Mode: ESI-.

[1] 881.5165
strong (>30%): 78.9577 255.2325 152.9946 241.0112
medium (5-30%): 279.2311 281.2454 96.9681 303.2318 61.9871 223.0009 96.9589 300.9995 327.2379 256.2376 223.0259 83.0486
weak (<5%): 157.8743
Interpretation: Level 3: PI 18:2_20:4 | C47H79O13P | [M-H]-.
Peak assignments: 303.2318 C20H31O2- | 281.2454 C18H33O2- | 279.2311 C18H31O2- | 241.0112 C6H10O8P- | 96.9681 H2O4P- | 78.9577 O3P-

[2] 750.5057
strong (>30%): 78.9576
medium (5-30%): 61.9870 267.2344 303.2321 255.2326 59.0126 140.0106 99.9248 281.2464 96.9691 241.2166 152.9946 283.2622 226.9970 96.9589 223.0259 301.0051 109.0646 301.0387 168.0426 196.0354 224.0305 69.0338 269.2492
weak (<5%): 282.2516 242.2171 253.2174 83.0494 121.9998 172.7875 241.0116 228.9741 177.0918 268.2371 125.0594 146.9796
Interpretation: Ion formula C42H73NO8P-; adduct and structure open. (p = 0.92).
Peak assignments: 303.2321 C20H31O2- | 283.2622 C18H35O2- | 281.2464 C18H33O2- | 241.2166 C15H29O2- | 224.0305 C6H11NO6P- | 168.0426 C4H11NO4P- | 140.0106 C2H7NO4P- | 109.0646 C7H9O- | 96.9691 H2O4P- | 78.9576 O3P- | 69.0338 C4H5O- | 59.0126 C2H3O2-

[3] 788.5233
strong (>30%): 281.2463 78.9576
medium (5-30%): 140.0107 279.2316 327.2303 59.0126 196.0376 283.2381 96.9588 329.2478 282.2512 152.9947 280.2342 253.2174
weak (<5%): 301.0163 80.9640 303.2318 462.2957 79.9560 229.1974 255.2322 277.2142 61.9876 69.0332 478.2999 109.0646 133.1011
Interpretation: Lipid: PE 40:7 (C45H76NO8P, [M-H]-).
Peak assignments: 462.2957 C23H45NO6P- | 329.2478 C22H33O2- | 327.2303 C22H31O2- | 303.2318 C20H31O2- | 281.2463 C18H33O2- | 279.2316 C18H31O2- | 196.0376 C5H11NO5P- | 140.0107 C2H7NO4P- | 78.9576 O3P- | 59.0126 C2H3O2-

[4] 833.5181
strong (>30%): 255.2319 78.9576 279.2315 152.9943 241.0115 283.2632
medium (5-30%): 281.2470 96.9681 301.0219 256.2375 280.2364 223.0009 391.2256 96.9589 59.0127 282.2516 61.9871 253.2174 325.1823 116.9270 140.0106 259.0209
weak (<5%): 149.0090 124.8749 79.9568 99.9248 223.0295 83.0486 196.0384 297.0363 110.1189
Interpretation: PI 16:0_18:2, C43H79O13P, [M-H]-; phosphatidylinositol by its class-specific fragments.
Peak assignments: 391.2256 C26H31O3- | 297.0363 C9H14O9P- | 283.2632 C18H35O2- | 281.2470 C18H33O2- | 279.2315 C18H31O2- | 259.0209 C6H12O9P- | 255.2319 C16H31O2- | 149.0090 C4H5O6- | 96.9681 H2O4P- | 78.9576 O3P- | 59.0127 C2H3O2-

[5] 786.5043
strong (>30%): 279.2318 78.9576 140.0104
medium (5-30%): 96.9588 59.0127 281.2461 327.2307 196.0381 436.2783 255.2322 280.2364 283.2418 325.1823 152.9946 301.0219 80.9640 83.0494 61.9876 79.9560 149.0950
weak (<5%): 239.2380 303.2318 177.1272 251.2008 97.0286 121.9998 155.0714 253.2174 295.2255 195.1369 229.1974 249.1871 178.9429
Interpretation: phosphatidylethanolamine; PE 18:2_22:6; C45H74NO8P; [M-H]-.
Peak assignments: 436.2783 C21H43NO6P- | 327.2307 C22H31O2- | 325.1823 C24H23N-• | 303.2318 C20H31O2- | 283.2418 C21H31- | 281.2461 C18H33O2- | 279.2318 C18H31O2- | 255.2322 C16H31O2- | 251.2008 C16H27O2- | 177.1272 C12H17O- | 140.0104 C2H7NO4P- | 97.0286 C5H5O2- | 83.0494 C5H7O- | 78.9576 O3P- | 59.0127 C2H3O2-

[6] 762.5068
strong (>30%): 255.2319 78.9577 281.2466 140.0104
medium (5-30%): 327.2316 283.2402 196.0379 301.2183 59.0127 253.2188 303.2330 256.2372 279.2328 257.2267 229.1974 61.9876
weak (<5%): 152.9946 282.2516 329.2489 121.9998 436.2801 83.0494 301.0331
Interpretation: Level 3: PE 38:6 | C43H74NO8P | [M-H]-.
Peak assignments: 327.2316 C22H31O2- | 283.2402 C21H31- | 281.2466 C18H33O2- | 257.2267 C19H29- | 255.2319 C16H31O2- | 140.0104 C2H7NO4P- | 121.9998 C2H5NO3P- | 78.9577 O3P- | 59.0127 C2H3O2-

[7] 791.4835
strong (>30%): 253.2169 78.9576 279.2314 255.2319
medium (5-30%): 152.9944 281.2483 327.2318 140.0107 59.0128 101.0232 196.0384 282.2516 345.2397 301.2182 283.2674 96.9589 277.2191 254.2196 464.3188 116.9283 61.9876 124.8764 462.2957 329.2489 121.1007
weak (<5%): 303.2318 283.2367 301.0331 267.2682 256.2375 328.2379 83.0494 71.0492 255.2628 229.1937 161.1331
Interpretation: Lipid: PG 16:1_22:6 (C44H73O10P, [M-H]-).
Peak assignments: 345.2397 C22H33O3- | 327.2318 C22H31O2- | 303.2318 C20H31O2- | 301.0331 C15H9O7- | 279.2314 C18H31O2- | 267.2682 C18H35O- | 255.2319 C16H31O2- | 140.0107 C6H4O4-• | 121.1007 C9H13- | 101.0232 C4H5O3- | 83.0494 C5H7O- | 78.9576 O3P- | 59.0128 C2H3O2-

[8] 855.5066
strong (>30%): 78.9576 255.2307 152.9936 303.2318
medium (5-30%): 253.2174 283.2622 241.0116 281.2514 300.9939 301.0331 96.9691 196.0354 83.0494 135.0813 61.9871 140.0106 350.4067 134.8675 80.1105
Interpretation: Fragments are those of a phosphatidylinositol. Mass fits PI 16:1_20:4, C45H77O13P, as [M-H]-. Chain lengths come from the fragments; sn-positions and double-bond positions are open.
Peak assignments: 303.2318 C20H31O2- | 301.0331 C15H9O7- | 300.9939 C7H10O11P- | 283.2622 C18H35O2- | 255.2307 C16H31O2- | 196.0354 C9H8O5-• | 140.0106 C6H4O4-• | 135.0813 C9H11O- | 96.9691 H2O4P- | 83.0494 C5H7O- | 78.9576 O3P-

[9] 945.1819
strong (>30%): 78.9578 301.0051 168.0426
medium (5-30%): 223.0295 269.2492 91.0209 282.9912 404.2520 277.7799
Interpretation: No confident match or formula.

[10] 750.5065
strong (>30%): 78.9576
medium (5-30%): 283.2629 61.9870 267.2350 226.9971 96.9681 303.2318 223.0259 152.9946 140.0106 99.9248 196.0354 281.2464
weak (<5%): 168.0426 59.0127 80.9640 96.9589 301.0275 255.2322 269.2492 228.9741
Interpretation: Ion formula C42H73NO8P-; adduct and structure open. Class: Glycerophospholipids. (p = 0.92).
Peak assignments: 303.2318 C20H31O2- | 283.2629 C18H35O2- | 281.2464 C18H33O2- | 168.0426 C4H11NO4P- | 140.0106 C2H7NO4P- | 96.9681 H2O4P- | 78.9576 O3P- | 59.0127 C2H3O2-

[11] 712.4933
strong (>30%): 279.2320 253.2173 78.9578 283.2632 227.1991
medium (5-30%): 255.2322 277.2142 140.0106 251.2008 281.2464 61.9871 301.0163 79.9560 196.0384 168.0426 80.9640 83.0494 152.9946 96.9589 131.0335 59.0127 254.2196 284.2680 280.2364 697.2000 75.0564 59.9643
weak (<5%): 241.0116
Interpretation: phosphatidylethanolamine; PE 16:1_18:2; C39H72NO8P; [M-H]-.
Peak assignments: 283.2632 C18H35O2- | 281.2464 C18H33O2- | 279.2320 C18H31O2- | 277.2142 C18H29O2- | 255.2322 C16H31O2- | 251.2008 C16H27O2- | 227.1991 C14H27O2- | 168.0426 C4H11NO4P- | 140.0106 C2H7NO4P- | 131.0335 C5H7O4- | 83.0494 C5H7O- | 78.9578 O3P- | 59.0127 C2H3O2-

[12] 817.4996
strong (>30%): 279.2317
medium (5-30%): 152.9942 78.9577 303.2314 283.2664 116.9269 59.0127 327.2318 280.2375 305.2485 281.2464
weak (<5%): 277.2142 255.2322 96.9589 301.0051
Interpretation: Tentative composition C46H74O10P-.
Peak assignments: 327.2318 C22H31O2- | 303.2314 C20H31O2- | 281.2464 C18H33O2- | 279.2317 C18H31O2- | 277.2142 C18H29O2- | 255.2322 C16H31O2- | 78.9577 O3P- | 59.0127 C2H3O2-

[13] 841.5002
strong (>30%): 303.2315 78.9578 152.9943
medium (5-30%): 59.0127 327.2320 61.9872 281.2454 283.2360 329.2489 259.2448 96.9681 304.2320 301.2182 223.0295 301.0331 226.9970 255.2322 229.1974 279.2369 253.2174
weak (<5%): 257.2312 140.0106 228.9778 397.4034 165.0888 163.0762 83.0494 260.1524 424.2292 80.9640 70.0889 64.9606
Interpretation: Ion formula C46H75NaO10P-; adduct and structure open. This ion alone may not settle the call. (p = 0.95).
Peak assignments: 397.4034 C26H53O2- | 327.2320 C22H31O2- | 303.2315 C20H31O2- | 301.0331 C15H9O7- | 255.2322 C16H31O2- | 96.9681 H2O4P- | 78.9578 O3P- | 59.0127 C2H3O2-

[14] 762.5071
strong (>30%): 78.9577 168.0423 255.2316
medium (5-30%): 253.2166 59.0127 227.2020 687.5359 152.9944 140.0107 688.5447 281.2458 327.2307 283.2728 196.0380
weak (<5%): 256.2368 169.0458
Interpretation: Lipid: PE 38:6 (C43H74NO8P, [M-H]-).
Peak assignments: 327.2307 C22H31O2- | 281.2458 C18H33O2- | 255.2316 C16H31O2- | 253.2166 C16H29O2- | 168.0423 C4H11NO4P- | 140.0107 C2H7NO4P- | 78.9577 O3P- | 59.0127 C2H3O2-

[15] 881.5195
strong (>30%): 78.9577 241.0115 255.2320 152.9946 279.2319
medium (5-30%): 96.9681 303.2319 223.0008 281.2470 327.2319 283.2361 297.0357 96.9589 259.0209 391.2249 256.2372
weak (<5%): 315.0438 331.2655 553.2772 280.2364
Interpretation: [M-H]- of PI 38:6, C47H79O13P (rule-based lipid annotation).
Peak assignments: 391.2249 C26H31O3- | 327.2319 C22H31O2- | 303.2319 C20H31O2- | 297.0357 C9H14O9P- | 281.2470 C18H33O2- | 279.2319 C18H31O2- | 259.0209 C6H12O9P- | 255.2320 C16H31O2- | 96.9681 H2O4P- | 78.9577 O3P-

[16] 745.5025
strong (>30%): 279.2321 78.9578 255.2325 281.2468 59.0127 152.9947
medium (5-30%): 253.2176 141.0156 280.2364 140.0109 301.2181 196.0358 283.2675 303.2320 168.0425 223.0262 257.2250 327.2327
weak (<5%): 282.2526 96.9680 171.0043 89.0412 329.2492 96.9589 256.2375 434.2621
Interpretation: Head-group and chain ions give phosphatidylglycerol (or its isomer BMP): PG 16:0_18:2, C40H75O10P, [M-H]-.
Peak assignments: 303.2320 C20H31O2- | 281.2468 C18H33O2- | 279.2321 C18H31O2- | 257.2250 C19H29- | 171.0043 C3H8O6P- | 140.0109 C6H4O4-• | 96.9680 H2O4P- | 78.9578 O3P- | 59.0127 C2H3O2-

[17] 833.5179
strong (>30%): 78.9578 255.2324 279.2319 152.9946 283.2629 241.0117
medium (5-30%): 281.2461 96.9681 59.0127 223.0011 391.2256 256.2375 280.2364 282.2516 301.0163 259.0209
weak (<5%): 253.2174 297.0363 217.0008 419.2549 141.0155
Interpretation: PI 16:0_18:2, C43H79O13P, [M-H]-; phosphatidylinositol by its class-specific fragments.
Peak assignments: 391.2256 C26H31O3- | 301.0163 C4H14O13P- | 283.2629 C18H35O2- | 281.2461 C18H33O2- | 279.2319 C18H31O2- | 259.0209 C6H12O9P- | 255.2324 C16H31O2- | 96.9681 H2O4P- | 78.9578 O3P- | 59.0127 C2H3O2-

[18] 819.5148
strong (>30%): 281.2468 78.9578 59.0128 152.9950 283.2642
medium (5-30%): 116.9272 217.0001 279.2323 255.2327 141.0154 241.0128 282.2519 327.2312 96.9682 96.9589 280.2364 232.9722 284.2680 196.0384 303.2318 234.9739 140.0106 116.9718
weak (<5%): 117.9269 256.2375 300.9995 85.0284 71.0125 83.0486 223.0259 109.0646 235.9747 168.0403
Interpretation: phosphatidylglycerol (or its isomer BMP); PG 18:1_22:6; C46H77O10P; [M-H]-.
Peak assignments: 327.2312 C22H31O2- | 303.2318 C20H31O2- | 281.2468 C18H33O2- | 96.9682 H2O4P- | 78.9578 O3P- | 59.0128 C2H3O2-

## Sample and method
Organism listed for the study: Rattus norvegicus
Mass spectrometer: Thermo Q Exactive HF-X Orbitrap
This injection: method: negative ion mode, reversed phase HSS T3; chromatography: Reversed phase; ACQUITY UPLC HSS T3 (100 x 2.1mm,1.8um); material: Rat H9C2 cell line
Project: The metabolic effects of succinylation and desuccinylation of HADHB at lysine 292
